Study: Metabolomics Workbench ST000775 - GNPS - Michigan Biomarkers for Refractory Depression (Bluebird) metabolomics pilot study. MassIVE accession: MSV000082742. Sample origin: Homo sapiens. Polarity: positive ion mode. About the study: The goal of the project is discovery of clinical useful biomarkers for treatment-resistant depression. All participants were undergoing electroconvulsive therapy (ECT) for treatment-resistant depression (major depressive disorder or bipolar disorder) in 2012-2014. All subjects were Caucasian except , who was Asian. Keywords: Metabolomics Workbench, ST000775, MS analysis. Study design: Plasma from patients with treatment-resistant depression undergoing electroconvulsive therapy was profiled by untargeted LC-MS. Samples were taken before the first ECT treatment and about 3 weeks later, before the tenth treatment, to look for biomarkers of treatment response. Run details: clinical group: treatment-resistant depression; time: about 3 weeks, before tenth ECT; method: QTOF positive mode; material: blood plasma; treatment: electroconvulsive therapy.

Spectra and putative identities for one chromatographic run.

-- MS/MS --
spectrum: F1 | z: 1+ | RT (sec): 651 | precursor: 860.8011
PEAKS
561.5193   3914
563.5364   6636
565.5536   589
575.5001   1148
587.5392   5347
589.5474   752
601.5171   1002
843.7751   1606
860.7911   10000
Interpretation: Peaks explained: 587.5392 C39H71O3+, 565.5536 C37H73O3+. The ion is best explained as C55H106NO5+.

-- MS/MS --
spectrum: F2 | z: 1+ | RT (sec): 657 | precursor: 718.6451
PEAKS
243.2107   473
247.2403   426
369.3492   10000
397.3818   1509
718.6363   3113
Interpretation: Fragments: 397.3818 C29H49+, 243.2107 C18H27+. CE 22:4, C49H80O2, [M+NH4]+; cholesteryl ester by its class-specific fragments. The chain is known only by its carbons and double bonds.

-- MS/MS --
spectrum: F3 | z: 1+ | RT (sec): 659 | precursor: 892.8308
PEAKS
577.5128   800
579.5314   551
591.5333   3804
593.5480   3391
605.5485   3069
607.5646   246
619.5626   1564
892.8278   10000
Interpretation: Fragment formulas: 607.5646 C39H75O4+, 605.5485 C39H73O4+, 593.5480 C38H73O4+, 591.5333 C38H71O4+. Level 3: TG 53:1 | C56H106O6 | [M+NH4]+. Sum composition; the individual chains are not resolved.

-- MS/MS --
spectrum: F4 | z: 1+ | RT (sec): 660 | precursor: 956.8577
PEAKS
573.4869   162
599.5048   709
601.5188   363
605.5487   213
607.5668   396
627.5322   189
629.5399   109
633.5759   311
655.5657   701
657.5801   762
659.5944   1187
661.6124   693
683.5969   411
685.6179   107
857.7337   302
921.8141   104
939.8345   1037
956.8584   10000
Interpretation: [M+NH4]+ of TG 58:4, C61H110O6 (rule-based lipid annotation). Only the total of carbons and double bonds is known.

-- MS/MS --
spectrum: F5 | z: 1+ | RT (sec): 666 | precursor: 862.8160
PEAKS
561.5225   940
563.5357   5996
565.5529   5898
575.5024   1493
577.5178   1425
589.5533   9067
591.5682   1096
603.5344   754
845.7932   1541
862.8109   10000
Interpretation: Assigned ions: 589.5533 C39H73O3+, 577.5178 C37H69O4+, 561.5225 C37H69O3+. [M+NH4]+ of TG O-52:2, C55H104O5; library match, given at the level the spectrum supports. Only the total of carbons and double bonds is known. Belongs to ether triacylglycerol.

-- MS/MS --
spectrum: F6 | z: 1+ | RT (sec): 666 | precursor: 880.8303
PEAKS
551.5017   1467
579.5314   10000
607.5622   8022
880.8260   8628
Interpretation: Lipid: TG 52:0 (C55H106O6, [M+NH4]+). Sum composition; the individual chains are not resolved.

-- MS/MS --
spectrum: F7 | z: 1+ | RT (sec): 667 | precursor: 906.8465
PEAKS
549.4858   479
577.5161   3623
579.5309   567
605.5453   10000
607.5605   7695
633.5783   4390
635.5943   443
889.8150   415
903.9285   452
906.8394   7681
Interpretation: [M+NH4]+ of TG 54:1, C57H108O6 (rule-based lipid annotation). Sum composition; the individual chains are not resolved.

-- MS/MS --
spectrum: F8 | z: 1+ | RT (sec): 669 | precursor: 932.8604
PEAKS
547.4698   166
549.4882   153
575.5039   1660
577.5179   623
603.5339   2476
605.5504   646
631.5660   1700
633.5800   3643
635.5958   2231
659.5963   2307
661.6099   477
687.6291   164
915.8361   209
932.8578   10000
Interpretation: Fragment formulas: 659.5963 C43H79O4+, 635.5958 C41H79O4+, 633.5800 C41H77O4+, 631.5660 C41H75O4+, 603.5339 C39H71O4+, 575.5039 C37H67O4+. [M+NH4]+ of TG 56:2, C59H110O6 (rule-based lipid annotation). Sum composition; the individual chains are not resolved.

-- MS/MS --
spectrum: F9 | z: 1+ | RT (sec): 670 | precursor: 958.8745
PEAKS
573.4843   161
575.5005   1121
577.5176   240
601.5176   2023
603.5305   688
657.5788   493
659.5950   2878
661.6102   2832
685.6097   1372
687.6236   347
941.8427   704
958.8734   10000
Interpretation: Fragments: 661.6102 C43H81O4+, 659.5950 C43H79O4+, 657.5788 C43H77O4+, 601.5176 C39H69O4+, 577.5176 C37H69O4+. Formula only (level 4): ion C61H116NO6+; adduct uncertain.

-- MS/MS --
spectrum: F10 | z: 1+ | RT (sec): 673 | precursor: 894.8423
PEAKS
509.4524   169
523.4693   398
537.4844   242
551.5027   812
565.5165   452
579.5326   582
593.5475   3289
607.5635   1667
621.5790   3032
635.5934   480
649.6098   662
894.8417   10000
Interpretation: Fragment formulas: 621.5790 C40H77O4+, 607.5635 C39H75O4+, 579.5326 C37H71O4+, 551.5027 C35H67O4+. triacylglycerol; TG 53:0; C56H108O6; [M+NH4]+.

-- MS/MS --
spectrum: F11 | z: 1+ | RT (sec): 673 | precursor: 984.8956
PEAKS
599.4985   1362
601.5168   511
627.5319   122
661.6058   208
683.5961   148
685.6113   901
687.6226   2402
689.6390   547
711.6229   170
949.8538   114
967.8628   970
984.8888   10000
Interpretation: Fragment formulas: 685.6113 C45H81O4+, 601.5168 C39H69O4+. Formula only (level 4): ion C63H118NO6+; adduct uncertain.

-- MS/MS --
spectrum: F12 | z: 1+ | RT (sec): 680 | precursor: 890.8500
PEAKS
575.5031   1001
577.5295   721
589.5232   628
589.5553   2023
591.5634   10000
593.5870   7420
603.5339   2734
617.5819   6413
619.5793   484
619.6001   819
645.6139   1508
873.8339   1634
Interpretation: Assigned ions: 873.8339 C57H109O5+, 619.6001 C41H79O3+, 593.5870 C39H77O3+, 589.5553 C39H73O3+. Ion formula C57H112NO5+; adduct and structure open. Likely class: Glycerolipids.

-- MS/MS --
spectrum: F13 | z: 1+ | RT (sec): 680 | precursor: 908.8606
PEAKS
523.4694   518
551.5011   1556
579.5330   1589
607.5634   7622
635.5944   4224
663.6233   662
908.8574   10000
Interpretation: Main product ions: 607.5634 C39H75O4+, 579.5330 C37H71O4+, 551.5011 C35H67O4+. triacylglycerol; TG 54:0; C57H110O6; [M+NH4]+. Sum composition; the individual chains are not resolved.

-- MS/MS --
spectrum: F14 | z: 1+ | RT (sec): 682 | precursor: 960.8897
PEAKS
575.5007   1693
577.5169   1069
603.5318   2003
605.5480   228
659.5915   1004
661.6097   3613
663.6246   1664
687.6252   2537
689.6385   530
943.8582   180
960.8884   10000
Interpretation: Fragments: 605.5480 C39H73O4+, 577.5169 C37H69O4+. Level 3: TG 58:2 | C61H114O6 | [M+NH4]+.

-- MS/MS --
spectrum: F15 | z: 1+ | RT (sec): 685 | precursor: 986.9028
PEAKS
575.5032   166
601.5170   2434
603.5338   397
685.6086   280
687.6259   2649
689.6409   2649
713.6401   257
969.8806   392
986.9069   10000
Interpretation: Fragments: 687.6259 C45H83O4+, 601.5170 C39H69O4+. triacylglycerol; TG 60:3; C63H116O6; [M+NH4]+. Only the total of carbons and double bonds is known.

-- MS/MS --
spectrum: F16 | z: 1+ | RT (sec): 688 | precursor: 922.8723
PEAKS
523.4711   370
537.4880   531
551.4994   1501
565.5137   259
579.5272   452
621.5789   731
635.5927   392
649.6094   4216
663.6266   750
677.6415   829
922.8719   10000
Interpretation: Fragment formulas: 677.6415 C44H85O4+, 663.6266 C43H83O4+. triacylglycerol; TG 55:0; C58H112O6; [M+NH4]+. Sum composition; the individual chains are not resolved.

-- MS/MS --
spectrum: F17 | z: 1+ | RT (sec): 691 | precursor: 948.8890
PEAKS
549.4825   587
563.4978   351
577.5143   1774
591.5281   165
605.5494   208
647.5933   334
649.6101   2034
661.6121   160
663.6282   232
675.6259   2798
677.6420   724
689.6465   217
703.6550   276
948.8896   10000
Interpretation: Fragment formulas: 689.6465 C45H85O4+, 677.6420 C44H85O4+, 675.6259 C44H83O4+, 663.6282 C43H83O4+. [M+NH4]+ of TG 57:1, C60H114O6 (rule-based lipid annotation).

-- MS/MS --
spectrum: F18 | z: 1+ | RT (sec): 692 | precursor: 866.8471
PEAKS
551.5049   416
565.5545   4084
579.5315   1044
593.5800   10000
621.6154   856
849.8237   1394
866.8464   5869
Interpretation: Fragments: 849.8237 C55H109O5+, 565.5545 C37H73O3+. The ion is best explained as C55H112NO5+.

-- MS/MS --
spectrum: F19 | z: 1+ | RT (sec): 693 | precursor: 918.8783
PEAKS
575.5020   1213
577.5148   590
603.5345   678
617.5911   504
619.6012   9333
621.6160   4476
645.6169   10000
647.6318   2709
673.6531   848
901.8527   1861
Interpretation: Assigned ions: 647.6318 C43H83O3+, 645.6169 C43H81O3+, 621.6160 C41H81O3+, 619.6012 C41H79O3+. Ion formula probably C59H116NO5+.

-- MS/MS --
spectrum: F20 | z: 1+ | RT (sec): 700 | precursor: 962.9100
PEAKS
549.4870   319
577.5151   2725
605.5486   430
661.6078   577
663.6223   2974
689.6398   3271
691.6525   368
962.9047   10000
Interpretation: Fragments: 605.5486 C39H73O4+, 549.4870 C35H65O4+. Level 4: C61H120NO6+.

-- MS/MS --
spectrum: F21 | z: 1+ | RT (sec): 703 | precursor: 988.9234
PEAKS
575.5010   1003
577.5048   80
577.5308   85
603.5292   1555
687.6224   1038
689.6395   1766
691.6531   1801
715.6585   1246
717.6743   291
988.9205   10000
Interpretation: Main product ions: 717.6743 C47H89O4+, 715.6585 C47H87O4+, 575.5010 C37H67O4+. Formula only (level 4): ion C63H122NO6+; adduct uncertain.

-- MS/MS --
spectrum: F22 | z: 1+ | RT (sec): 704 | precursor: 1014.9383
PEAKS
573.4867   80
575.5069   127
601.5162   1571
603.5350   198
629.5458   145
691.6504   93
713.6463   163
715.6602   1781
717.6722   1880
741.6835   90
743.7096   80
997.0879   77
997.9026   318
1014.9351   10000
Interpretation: Main product ions: 715.6602 C47H87O4+, 603.5350 C39H71O4+. [M+NH4]+ of TG 62:3, C65H120O6 (rule-based lipid annotation). Only the total of carbons and double bonds is known.

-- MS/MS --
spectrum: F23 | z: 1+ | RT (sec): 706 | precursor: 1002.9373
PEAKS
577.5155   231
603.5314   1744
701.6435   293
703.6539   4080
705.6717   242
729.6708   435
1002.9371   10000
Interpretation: Precursor ion composition C64H124NO6+; no structure assigned.

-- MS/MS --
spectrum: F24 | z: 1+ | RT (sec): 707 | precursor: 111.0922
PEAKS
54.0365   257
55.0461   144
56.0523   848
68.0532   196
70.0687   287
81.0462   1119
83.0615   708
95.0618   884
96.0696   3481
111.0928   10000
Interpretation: Assigned ions: 95.0618 C5H7N2+, 83.0615 C4H7N2+. Ion formula C6H11N2+; adduct and structure open. Likely class: Azoles.

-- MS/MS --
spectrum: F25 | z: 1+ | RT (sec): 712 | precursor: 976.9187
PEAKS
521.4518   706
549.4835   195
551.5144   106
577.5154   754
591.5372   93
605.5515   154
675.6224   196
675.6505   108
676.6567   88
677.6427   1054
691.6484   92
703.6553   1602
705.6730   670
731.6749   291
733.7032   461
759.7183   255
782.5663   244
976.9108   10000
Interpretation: Fragment formulas: 705.6730 C46H89O4+, 677.6427 C44H85O4+. [M+NH4]+ of TG 59:1, C62H118O6 (rule-based lipid annotation).

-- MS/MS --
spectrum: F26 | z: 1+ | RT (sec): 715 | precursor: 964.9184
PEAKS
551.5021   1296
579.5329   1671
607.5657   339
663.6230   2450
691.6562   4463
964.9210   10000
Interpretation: Assigned ions: 607.5657 C39H75O4+, 579.5329 C37H71O4+, 551.5021 C35H67O4+. [M+NH4]+ of TG 58:0, C61H118O6 (rule-based lipid annotation).

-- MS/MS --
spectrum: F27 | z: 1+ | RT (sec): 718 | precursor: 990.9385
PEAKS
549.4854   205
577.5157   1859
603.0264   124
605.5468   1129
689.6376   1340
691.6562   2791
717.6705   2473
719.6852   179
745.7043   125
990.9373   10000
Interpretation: Fragments: 745.7043 C49H93O4+, 549.4854 C35H65O4+. Formula only (level 4): ion C63H124NO6+; adduct uncertain.

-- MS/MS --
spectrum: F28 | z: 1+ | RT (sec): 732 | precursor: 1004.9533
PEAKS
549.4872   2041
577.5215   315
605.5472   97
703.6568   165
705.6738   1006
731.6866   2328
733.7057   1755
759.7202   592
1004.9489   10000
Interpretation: Fragments: 759.7202 C50H95O4+, 733.7057 C48H93O4+, 705.6738 C46H89O4+, 577.5215 C37H69O4+. Lipid: TG 61:1 (C64H122O6, [M+NH4]+). Sum composition; the individual chains are not resolved.

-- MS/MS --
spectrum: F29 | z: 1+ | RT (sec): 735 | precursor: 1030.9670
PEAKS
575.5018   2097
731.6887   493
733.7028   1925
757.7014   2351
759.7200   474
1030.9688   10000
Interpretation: Fragments: 759.7200 C50H95O4+, 731.6887 C48H91O4+, 575.5018 C37H67O4+. Ion formula C66H128NO6+; adduct and structure open. Likely class: Glycerolipids.
